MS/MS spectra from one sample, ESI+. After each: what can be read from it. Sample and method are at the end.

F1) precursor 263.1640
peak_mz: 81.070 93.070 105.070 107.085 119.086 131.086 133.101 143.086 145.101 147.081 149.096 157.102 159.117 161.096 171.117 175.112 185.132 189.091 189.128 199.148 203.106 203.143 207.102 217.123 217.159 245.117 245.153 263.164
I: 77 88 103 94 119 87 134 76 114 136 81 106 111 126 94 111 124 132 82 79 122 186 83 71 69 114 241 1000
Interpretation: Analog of parthenolide (C=C1C(=O)OC2C1CCC(C)=CCCC1(C)OC21); mass difference +14.0157, +CH2. That gives C16H22O3 ([M+H]+). Treat the relationship as a lead only. It comes off at 491 s.
Fragment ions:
  263.164: precursor
  245.153: C16H21O2+ (loss of H2O)
  217.159: C15H21O+ (loss of CH2O2)
  217.123: C14H17O2+ (loss of C2H6O)
  203.143: C14H19O+ (loss of C2H4O2)
  203.106: C13H15O2+ (loss of C3H8O)
  199.148: C15H19+ (loss of CH2O2 + H2O)
  189.128: C13H17O+ (loss of C3H6O2)
  189.091: C12H13O2+ (loss of C4H10O)
  185.132: C14H17+ (loss of C2H6O3)
  175.112: C12H15O+ (loss of C4H8O2)
  171.117: C13H15+ (loss of C3H8O3)
  161.096: C11H13O+
  159.117: C12H15+
  157.102: C12H13+
  147.081: C10H11O+
  143.086: C11H11+
  131.086: C10H11+
  119.086: C9H11+
  107.085: C8H11+
  105.070: C8H9+
  93.070: C7H9+
  81.070: C6H9+

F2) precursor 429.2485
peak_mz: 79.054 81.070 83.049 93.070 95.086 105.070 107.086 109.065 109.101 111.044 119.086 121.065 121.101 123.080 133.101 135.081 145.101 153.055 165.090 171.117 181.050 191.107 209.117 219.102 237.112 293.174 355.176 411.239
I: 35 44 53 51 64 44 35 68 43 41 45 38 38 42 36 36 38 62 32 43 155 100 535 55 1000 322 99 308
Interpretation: The ion is C22H37O8+. It comes off at 494 s.
Fragment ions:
  411.239: C22H35O7+ (loss of H2O)
  355.176: C18H27O7+ (loss of C4H10O)
  293.174: C17H25O4+
  237.112: C13H17O4+
  219.102: C13H15O3+
  209.117: C12H17O3+
  191.107: C12H15O2+
  181.050: C9H9O4+
  171.117: C13H15+
  153.055: C8H9O3+
  123.080: C8H11O+
  119.086: C9H11+
  111.044: C6H7O2+
  109.101: C8H13+
  109.065: C7H9O+
  105.070: C8H9+
  95.086: C7H11+
  93.070: C7H9+
  83.049: C5H7O+
  81.070: C6H9+

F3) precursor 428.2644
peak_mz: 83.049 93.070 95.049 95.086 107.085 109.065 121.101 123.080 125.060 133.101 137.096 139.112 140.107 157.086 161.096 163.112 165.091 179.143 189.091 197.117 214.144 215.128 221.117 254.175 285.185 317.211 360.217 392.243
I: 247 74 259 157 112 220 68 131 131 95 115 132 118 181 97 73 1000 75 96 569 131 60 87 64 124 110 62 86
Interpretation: The ion is C22H38NO7+. It comes off at 509 s.
Fragment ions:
  392.243: C22H34NO5+ (loss of 2 H2O)
  360.217: C21H30NO4+ (loss of CH8O3)
  317.211: C20H29O3+
  285.185: C19H25O2+
  254.175: C14H24NO3+
  221.117: C13H17O3+
  215.128: C11H19O4+
  214.144: C11H20NO3+
  197.117: C11H17O3+
  189.091: C12H13O2+
  179.143: C12H19O+
  165.091: C10H13O2+
  163.112: C11H15O+
  161.096: C11H13O+
  157.086: C8H13O3+
  140.107: C8H14NO+
  139.112: C9H15O+
  137.096: C9H13O+
  125.060: C7H9O2+
  123.080: C8H11O+
  109.065: C7H9O+
  107.085: C8H11+
  95.086: C7H11+
  95.049: C6H7O+
  93.070: C7H9+
  83.049: C5H7O+

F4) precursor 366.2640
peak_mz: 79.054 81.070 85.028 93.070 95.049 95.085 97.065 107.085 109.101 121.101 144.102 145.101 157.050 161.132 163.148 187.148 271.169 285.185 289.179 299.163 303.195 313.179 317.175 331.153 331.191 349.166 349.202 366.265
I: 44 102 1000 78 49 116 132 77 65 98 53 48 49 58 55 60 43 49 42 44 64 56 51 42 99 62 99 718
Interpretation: The ion is C21H36NO4+. Likely class: Fatty Acyls. It comes off at 523 s.
Fragment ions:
  366.265: precursor
  303.195: C19H27O3+ (loss of C2H9NO)
  289.179: C18H25O3+ (loss of C3H11NO)
  285.185: C19H25O2+ (loss of C2H11NO2)
  271.169: C18H23O2+ (loss of C3H13NO2)
  187.148: C14H19+
  163.148: C12H19+
  161.132: C12H17+
  157.050: C7H9O4+
  144.102: C7H14NO2+
  109.101: C8H13+
  107.085: C8H11+
  97.065: C6H9O+
  95.085: C7H11+
  95.049: C6H7O+
  93.070: C7H9+
  85.028: C4H5O2+
  81.070: C6H9+
  79.054: C6H7+

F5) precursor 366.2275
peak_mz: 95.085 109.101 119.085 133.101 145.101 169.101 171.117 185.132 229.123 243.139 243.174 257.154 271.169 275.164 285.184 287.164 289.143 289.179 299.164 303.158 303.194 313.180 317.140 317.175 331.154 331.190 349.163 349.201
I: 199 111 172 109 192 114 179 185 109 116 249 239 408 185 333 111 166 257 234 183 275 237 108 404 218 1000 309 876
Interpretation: Likely formula C20H28O5 ([M+NH4]+, ion C20H32NO5+). It comes off at 532 s.
Fragment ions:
  349.201: C20H29O5+ (loss of NH3)
  331.190: C20H27O4+ (loss of H2O + NH3)
  317.175: C19H25O4+ (loss of CH7NO)
  313.180: C20H25O3+ (loss of 2 H2O + NH3)
  303.158: C18H23O4+ (loss of C2H9NO)
  299.164: C19H23O3+ (loss of CH9NO2)
  289.179: C18H25O3+ (loss of C2H7NO2)
  289.143: C17H21O4+ (loss of C3H11NO)
  287.164: C18H23O3+ (loss of C2H9NO2)
  275.164: C17H23O3+ (loss of C3H9NO2)
  271.169: C18H23O2+ (loss of C2H9NO3)
  257.154: C17H21O2+
  243.174: C17H23O+
  185.132: C14H17+
  171.117: C13H15+
  169.101: C13H13+
  119.085: C9H11+
  109.101: C8H13+
  95.085: C7H11+

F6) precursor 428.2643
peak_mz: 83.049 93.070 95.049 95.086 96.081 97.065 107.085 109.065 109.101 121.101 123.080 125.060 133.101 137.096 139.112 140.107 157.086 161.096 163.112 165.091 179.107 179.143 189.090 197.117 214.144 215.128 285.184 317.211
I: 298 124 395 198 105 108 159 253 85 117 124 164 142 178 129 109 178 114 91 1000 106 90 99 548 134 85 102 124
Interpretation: The ion is C22H38NO7+. It comes off at 535 s.
Fragment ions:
  317.211: C20H29O3+
  215.128: C11H19O4+
  214.144: C11H20NO3+
  197.117: C11H17O3+
  189.090: C12H13O2+
  179.143: C12H19O+
  179.107: C11H15O2+
  165.091: C10H13O2+
  163.112: C11H15O+
  161.096: C11H13O+
  157.086: C8H13O3+
  140.107: C8H14NO+
  139.112: C9H15O+
  137.096: C9H13O+
  125.060: C7H9O2+
  123.080: C8H11O+
  109.101: C8H13+
  109.065: C7H9O+
  107.085: C8H11+
  97.065: C6H9O+
  96.081: C6H10N+
  95.086: C7H11+
  95.049: C6H7O+
  93.070: C7H9+
  83.049: C5H7O+

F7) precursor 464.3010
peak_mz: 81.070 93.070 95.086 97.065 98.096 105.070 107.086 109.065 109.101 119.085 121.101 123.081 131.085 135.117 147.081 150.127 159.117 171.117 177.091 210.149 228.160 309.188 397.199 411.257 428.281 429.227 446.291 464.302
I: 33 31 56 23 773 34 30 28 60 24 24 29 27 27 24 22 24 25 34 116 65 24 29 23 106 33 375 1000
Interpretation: The ion is C26H42NO6+. It comes off at 541 s.
Fragment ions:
  464.302: precursor
  446.291: C26H40NO5+ (loss of H2O)
  428.281: C26H38NO4+ (loss of 2 H2O)
  228.160: C12H22NO3+
  210.149: C12H20NO2+
  177.091: C11H13O2+
  109.101: C8H13+
  105.070: C8H9+
  98.096: C6H12N+
  95.086: C7H11+
  81.070: C6H9+

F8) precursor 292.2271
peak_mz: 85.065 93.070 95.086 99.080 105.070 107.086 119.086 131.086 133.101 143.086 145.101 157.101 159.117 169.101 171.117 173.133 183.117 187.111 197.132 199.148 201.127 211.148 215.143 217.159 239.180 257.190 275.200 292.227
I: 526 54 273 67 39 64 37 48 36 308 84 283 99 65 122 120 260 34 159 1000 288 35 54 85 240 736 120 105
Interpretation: Likely formula C18H26O2 ([M+NH4]+, ion C18H30NO2+). It comes off at 559 s.
Fragment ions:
  292.227: precursor
  275.200: C18H27O2+ (loss of NH3)
  257.190: C18H25O+ (loss of H2O + NH3)
  239.180: C18H23+ (loss of 2 H2O + NH3)
  217.159: C15H21O+ (loss of C3H9NO)
  215.143: C15H19O+ (loss of C3H11NO)
  199.148: C15H19+ (loss of C3H11NO2)
  197.132: C15H17+ (loss of C3H13NO2)
  173.133: C13H17+
  159.117: C12H15+
  157.101: C12H13+
  143.086: C11H11+
  131.086: C10H11+
  107.086: C8H11+
  99.080: C6H11O+
  95.086: C7H11+
  93.070: C7H9+
  85.065: C5H9O+

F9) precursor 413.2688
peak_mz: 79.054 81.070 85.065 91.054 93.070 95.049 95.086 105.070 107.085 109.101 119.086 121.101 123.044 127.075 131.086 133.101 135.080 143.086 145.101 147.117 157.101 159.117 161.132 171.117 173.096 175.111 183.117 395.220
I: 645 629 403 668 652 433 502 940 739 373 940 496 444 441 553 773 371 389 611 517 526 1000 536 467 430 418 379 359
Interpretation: The ion is C26H37O4+. It comes off at 569 s.
Fragment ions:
  183.117: C14H15+
  175.111: C12H15O+
  173.096: C12H13O+
  171.117: C13H15+
  161.132: C12H17+
  159.117: C12H15+
  157.101: C12H13+
  147.117: C11H15+
  143.086: C11H11+
  131.086: C10H11+
  127.075: C7H11O2+
  123.044: C7H7O2+
  119.086: C9H11+
  109.101: C8H13+
  107.085: C8H11+
  105.070: C8H9+
  95.086: C7H11+
  95.049: C6H7O+
  93.070: C7H9+
  91.054: C7H7+
  85.065: C5H9O+
  81.070: C6H9+
  79.054: C6H7+

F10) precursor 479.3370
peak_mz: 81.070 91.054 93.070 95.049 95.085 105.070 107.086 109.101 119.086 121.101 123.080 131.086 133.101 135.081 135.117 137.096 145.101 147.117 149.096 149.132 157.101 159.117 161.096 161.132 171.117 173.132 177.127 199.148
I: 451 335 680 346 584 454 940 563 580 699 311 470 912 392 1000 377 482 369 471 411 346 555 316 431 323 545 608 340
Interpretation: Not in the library, but it fragments like Gymnemagenin (CC1(C)CC2C3=CCC4C5(C)CCC(O)C(C)(CO)C5CCC4(C)C3(C)CC(O)C2(CO)C(O)C1O) offset by -28.0313 = -C2H4. Likely C28H46O6, observed as [M+H]+. The formula is firmer than the structure. It comes off at 570 s.
Fragment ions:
  199.148: C15H19+
  177.127: C12H17O+
  173.132: C13H17+
  171.117: C13H15+
  161.132: C12H17+
  161.096: C11H13O+
  159.117: C12H15+
  157.101: C12H13+
  149.132: C11H17+
  149.096: C10H13O+
  147.117: C11H15+
  135.117: C10H15+
  131.086: C10H11+
  119.086: C9H11+
  109.101: C8H13+
  107.086: C8H11+
  105.070: C8H9+
  95.085: C7H11+
  93.070: C7H9+
  91.054: C7H7+
  81.070: C6H9+

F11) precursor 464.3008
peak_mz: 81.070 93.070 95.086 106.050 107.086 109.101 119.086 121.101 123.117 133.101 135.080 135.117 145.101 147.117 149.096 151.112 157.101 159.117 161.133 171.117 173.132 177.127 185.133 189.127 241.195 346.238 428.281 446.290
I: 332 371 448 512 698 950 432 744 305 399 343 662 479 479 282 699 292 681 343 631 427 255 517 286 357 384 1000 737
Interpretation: The ion is C26H42NO6+. It comes off at 571 s.
Fragment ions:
  446.290: C26H40NO5+ (loss of H2O)
  428.281: C26H38NO4+ (loss of 2 H2O)
  346.238: C21H32NO3+
  241.195: C18H25+
  189.127: C13H17O+
  185.133: C14H17+
  177.127: C12H17O+
  173.132: C13H17+
  171.117: C13H15+
  161.133: C12H17+
  159.117: C12H15+
  157.101: C12H13+
  151.112: C10H15O+
  149.096: C10H13O+
  147.117: C11H15+
  135.117: C10H15+
  123.117: C9H15+
  119.086: C9H11+
  109.101: C8H13+
  107.086: C8H11+
  106.050: C3H8NO3+
  95.086: C7H11+
  93.070: C7H9+
  81.070: C6H9+

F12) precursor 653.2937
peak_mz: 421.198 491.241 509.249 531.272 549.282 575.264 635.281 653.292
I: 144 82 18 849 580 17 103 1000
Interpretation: Likely formula C34H46O11 ([M+Na]+, ion C34H46NaO11+). It comes off at 575 s.
Fragment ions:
  653.292: precursor
  635.281: C34H44NaO10+ (loss of H2O)
  549.282: C31H42NaO7+
  531.272: C31H40NaO6+
  491.241: C28H36NaO6+
  421.198: C24H30NaO5+

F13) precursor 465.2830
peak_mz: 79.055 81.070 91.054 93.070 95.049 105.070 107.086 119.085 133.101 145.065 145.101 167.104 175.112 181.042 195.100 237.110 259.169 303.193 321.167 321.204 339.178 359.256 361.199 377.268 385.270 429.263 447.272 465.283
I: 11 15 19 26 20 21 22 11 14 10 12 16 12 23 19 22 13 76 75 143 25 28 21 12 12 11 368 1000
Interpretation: Likely formula C24H42O7 ([M+Na]+, ion C24H42NaO7+). It comes off at 577 s.
Fragment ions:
  465.283: precursor
  447.272: C24H40NaO6+ (loss of H2O)
  361.199: C19H30NaO5+
  359.256: C21H36NaO3+
  339.178: C16H28NaO6+
  321.204: C17H30NaO4+
  321.167: C16H26NaO5+
  303.193: C17H28NaO3+
  237.110: C11H18NaO4+
  195.100: C9H16NaO3+
  167.104: C8H16NaO2+
  107.086: C8H11+
  105.070: C8H9+
  95.049: C6H7O+
  93.070: C7H9+
  91.054: C7H7+

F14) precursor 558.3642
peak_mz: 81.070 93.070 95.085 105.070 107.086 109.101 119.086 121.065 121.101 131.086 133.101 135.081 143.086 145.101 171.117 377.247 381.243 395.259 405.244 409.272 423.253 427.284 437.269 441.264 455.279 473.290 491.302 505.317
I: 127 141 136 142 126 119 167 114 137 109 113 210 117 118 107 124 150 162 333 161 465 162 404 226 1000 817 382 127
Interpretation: Likely formula C29H48O9 ([M+NH4]+, ion C29H52NO9+). It comes off at 578 s.
Fragment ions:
  505.317: C29H45O7+ (loss of 2 H2O + NH3)
  473.290: C28H41O6+ (loss of CH11NO3)
  455.279: C28H39O5+
  441.264: C27H37O5+
  427.284: C27H39O4+
  395.259: C26H35O3+
  171.117: C13H15+
  143.086: C11H11+
  131.086: C10H11+
  121.065: C8H9O+
  119.086: C9H11+
  109.101: C8H13+
  107.086: C8H11+
  105.070: C8H9+
  95.085: C7H11+
  93.070: C7H9+
  81.070: C6H9+

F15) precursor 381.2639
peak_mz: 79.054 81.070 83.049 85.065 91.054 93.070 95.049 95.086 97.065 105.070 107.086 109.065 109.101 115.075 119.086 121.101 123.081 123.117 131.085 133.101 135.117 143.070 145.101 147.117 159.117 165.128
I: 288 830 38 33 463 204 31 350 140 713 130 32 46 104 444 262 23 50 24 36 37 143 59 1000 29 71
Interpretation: Likely formula C22H36O5 ([M+H]+, ion C22H37O5+). It comes off at 579 s.
Fragment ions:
  165.128: C11H17O+
  147.117: C11H15+
  143.070: C7H11O3+
  123.117: C9H15+
  119.086: C9H11+
  115.075: C6H11O2+
  109.101: C8H13+
  107.086: C8H11+
  105.070: C8H9+
  97.065: C6H9O+
  95.086: C7H11+
  93.070: C7H9+
  91.054: C7H7+
  81.070: C6H9+
  79.054: C6H7+

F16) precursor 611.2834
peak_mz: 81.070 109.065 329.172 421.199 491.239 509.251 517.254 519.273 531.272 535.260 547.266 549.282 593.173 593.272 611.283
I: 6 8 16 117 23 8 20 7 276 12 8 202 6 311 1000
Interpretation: Likely formula C32H44O10 ([M+Na]+, ion C32H44NaO10+). Likely class: Macrolides and analogues. It comes off at 582 s.
Fragment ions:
  611.283: precursor
  593.272: C32H42NaO9+ (loss of H2O)
  549.282: C31H42NaO7+ (loss of CH2O3)
  531.272: C31H40NaO6+ (loss of CH4O4)
  517.254: C30H38NaO6+ (loss of C2H6O4)
  491.239: C28H36NaO6+
  421.199: C24H30NaO5+
  329.172: C18H26NaO4+

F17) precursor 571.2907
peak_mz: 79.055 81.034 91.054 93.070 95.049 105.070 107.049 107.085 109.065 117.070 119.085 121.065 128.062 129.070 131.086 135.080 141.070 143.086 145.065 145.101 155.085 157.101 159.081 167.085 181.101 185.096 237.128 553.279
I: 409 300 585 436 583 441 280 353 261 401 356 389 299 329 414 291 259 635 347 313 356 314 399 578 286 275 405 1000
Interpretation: The ion is C32H43O9+. It comes off at 582 s.
Fragment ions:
  553.279: C32H41O8+ (loss of H2O)
  237.128: C17H17O+
  185.096: C13H13O+
  181.101: C14H13+
  167.085: C13H11+
  159.081: C11H11O+
  157.101: C12H13+
  155.085: C12H11+
  145.065: C10H9O+
  143.086: C11H11+
  141.070: C11H9+
  131.086: C10H11+
  129.070: C10H9+
  128.062: C10H8+•
  121.065: C8H9O+
  119.085: C9H11+
  117.070: C9H9+
  109.065: C7H9O+
  107.085: C8H11+
  107.049: C7H7O+
  105.070: C8H9+
  95.049: C6H7O+
  93.070: C7H9+
  91.054: C7H7+
  81.034: C5H5O+
  79.055: C6H7+

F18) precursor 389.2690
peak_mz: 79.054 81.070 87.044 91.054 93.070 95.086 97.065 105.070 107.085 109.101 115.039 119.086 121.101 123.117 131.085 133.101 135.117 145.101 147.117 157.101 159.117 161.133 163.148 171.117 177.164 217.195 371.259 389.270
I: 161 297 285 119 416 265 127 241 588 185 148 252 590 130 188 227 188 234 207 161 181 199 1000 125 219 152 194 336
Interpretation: Level 3: related to the [M+H]+ ion of Bufalin, CC12CCC(O)CC1CCC1C2CCC2(C)C(c3ccc(=O)oc3)CCC12O, with +H2 (+2.0157 Da). Formula C24H36O4, [M+H]+. The link is tentative. It comes off at 583 s.
Fragment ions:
  389.270: precursor
  371.259: C24H35O3+ (loss of H2O)
  177.164: C13H21+
  171.117: C13H15+
  163.148: C12H19+
  161.133: C12H17+
  159.117: C12H15+
  157.101: C12H13+
  147.117: C11H15+
  135.117: C10H15+
  131.085: C10H11+
  123.117: C9H15+
  119.086: C9H11+
  109.101: C8H13+
  107.085: C8H11+
  105.070: C8H9+
  95.086: C7H11+
  93.070: C7H9+
  91.054: C7H7+
  81.070: C6H9+
  79.054: C6H7+

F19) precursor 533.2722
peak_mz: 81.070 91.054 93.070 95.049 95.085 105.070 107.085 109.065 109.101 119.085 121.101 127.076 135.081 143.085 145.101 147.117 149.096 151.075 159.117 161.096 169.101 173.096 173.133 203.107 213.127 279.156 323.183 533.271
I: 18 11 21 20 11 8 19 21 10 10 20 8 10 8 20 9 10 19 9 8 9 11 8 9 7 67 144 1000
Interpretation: Likely formula C27H42O9 ([M+Na]+, ion C27H42NaO9+). It comes off at 584 s.
Fragment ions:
  533.271: precursor
  323.183: C16H28NaO5+
  279.156: C14H24NaO4+
  213.127: C15H17O+
  203.107: C13H15O2+
  173.133: C13H17+
  173.096: C12H13O+
  169.101: C13H13+
  161.096: C11H13O+
  159.117: C12H15+
  151.075: C9H11O2+
  149.096: C10H13O+
  147.117: C11H15+
  143.085: C11H11+
  127.076: C7H11O2+
  119.085: C9H11+
  109.101: C8H13+
  109.065: C7H9O+
  107.085: C8H11+
  105.070: C8H9+
  95.085: C7H11+
  95.049: C6H7O+
  93.070: C7H9+
  91.054: C7H7+
  81.070: C6H9+

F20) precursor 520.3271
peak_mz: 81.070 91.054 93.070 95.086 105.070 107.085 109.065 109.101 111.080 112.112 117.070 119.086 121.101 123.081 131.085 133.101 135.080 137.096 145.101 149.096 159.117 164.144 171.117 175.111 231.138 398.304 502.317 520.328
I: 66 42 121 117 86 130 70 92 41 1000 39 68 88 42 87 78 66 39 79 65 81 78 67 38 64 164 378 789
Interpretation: Likely formula C29H45NO7 ([M+H]+, ion C29H46NO7+). It comes off at 584 s.
Fragment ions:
  520.328: precursor
  502.317: C29H44NO6+ (loss of H2O)
  398.304: C26H40NO2+
  231.138: C15H19O2+
  171.117: C13H15+
  164.144: C11H18N+
  159.117: C12H15+
  149.096: C10H13O+
  131.085: C10H11+
  123.081: C8H11O+
  119.086: C9H11+
  112.112: C7H14N+
  111.080: C7H11O+
  109.101: C8H13+
  109.065: C7H9O+
  107.085: C8H11+
  105.070: C8H9+
  95.086: C7H11+
  93.070: C7H9+
  91.054: C7H7+
  81.070: C6H9+

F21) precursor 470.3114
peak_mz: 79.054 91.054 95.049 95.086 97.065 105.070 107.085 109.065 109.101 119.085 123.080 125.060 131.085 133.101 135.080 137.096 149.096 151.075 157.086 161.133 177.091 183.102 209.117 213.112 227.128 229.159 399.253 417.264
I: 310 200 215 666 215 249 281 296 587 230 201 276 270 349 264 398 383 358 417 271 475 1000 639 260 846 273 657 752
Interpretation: The ion is C25H44NO7+. It comes off at 587 s.
Fragment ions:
  417.264: C25H37O5+ (loss of 2 H2O + NH3)
  399.253: C25H35O4+ (loss of H9NO3)
  229.159: C16H21O+
  227.128: C12H19O4+
  213.112: C11H17O4+
  209.117: C12H17O3+
  183.102: C10H15O3+
  177.091: C11H13O2+
  161.133: C12H17+
  157.086: C8H13O3+
  151.075: C9H11O2+
  149.096: C10H13O+
  137.096: C9H13O+
  131.085: C10H11+
  125.060: C7H9O2+
  123.080: C8H11O+
  119.085: C9H11+
  109.101: C8H13+
  109.065: C7H9O+
  107.085: C8H11+
  105.070: C8H9+
  97.065: C6H9O+
  95.086: C7H11+
  95.049: C6H7O+
  91.054: C7H7+
  79.054: C6H7+

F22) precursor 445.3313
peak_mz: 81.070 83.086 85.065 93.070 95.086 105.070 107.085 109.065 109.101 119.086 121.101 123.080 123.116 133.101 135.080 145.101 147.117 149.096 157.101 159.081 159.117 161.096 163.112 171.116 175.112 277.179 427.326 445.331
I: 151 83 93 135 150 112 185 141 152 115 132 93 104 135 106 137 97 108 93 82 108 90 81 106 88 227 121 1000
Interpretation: The ion is C28H45O4+. It comes off at 589 s.
Fragment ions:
  445.331: precursor
  277.179: C17H25O3+
  175.112: C12H15O+
  171.116: C13H15+
  163.112: C11H15O+
  161.096: C11H13O+
  159.117: C12H15+
  159.081: C11H11O+
  157.101: C12H13+
  149.096: C10H13O+
  147.117: C11H15+
  123.116: C9H15+
  123.080: C8H11O+
  119.086: C9H11+
  109.101: C8H13+
  109.065: C7H9O+
  107.085: C8H11+
  105.070: C8H9+
  95.086: C7H11+
  93.070: C7H9+
  85.065: C5H9O+
  83.086: C6H11+
  81.070: C6H9+

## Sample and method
Source given for the study: environmental samples
MS platform: Q Exactive
Preparation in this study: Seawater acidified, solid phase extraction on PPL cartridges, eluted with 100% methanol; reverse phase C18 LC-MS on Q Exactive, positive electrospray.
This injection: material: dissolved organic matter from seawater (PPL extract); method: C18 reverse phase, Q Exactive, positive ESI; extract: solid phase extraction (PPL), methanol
Project: Lab ETNP 2017 and 2018
Keywords: DOM, marine metabolomes
